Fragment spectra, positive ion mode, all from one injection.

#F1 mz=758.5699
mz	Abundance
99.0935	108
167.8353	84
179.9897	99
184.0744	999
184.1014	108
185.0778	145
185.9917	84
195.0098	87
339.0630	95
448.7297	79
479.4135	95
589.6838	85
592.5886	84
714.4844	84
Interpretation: Ion C42H81NO8P+, likely [M+H]+ of C42H80NO8P; structure open. Class: Glycerophospholipids. Confidence 0.99. Retention 569 s.

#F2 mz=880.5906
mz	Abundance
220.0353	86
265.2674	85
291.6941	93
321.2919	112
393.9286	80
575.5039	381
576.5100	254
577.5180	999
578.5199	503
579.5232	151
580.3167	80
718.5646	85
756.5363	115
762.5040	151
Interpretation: The ion is C45H87NO13P+. Class: Glycerophospholipids. Confidence 0.90. Retention 519 s.

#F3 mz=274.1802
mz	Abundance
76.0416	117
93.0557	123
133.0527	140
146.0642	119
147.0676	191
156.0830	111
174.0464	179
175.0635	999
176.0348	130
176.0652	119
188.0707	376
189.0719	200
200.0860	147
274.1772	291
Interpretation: Ion C17H24NO2+, likely [M+H]+ of C17H23NO2; structure open. Confidence 0.97. Retention 579 s.
Candidates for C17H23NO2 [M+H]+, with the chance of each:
- 3-hydroxy-2-octyl-1H-quinolin-4-one, CCCCCCCCc1nc2ccccc2c(O)c1O (in silico) (10%)
- not listed (90%)

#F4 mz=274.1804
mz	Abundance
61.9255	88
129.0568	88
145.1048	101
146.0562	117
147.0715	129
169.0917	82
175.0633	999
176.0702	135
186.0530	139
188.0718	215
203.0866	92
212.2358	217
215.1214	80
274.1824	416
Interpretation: Ion C17H24NO2+, likely [M+H]+ of C17H23NO2; structure open. Confidence 0.96. Retention 681 s.
Candidates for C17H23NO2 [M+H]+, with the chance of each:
- 3-hydroxy-2-octyl-1H-quinolin-4-one, CCCCCCCCc1nc2ccccc2c(O)c1O (in silico) (10%)
- 1-hydroxy-2-octylquinolin-4-one, CCCCCCCCc1cc(=O)c2ccccc2n1O (8%)
- not listed (82%)

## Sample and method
Source given for the study: Homo sapiens
MS platform: maXis
Preparation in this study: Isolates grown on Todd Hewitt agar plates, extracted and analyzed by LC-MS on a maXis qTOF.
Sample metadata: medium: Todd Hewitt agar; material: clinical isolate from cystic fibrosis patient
Dataset: CF Strains Todd Hewitt Agar
Tags: Cystic fibrosis, bacterial isolates
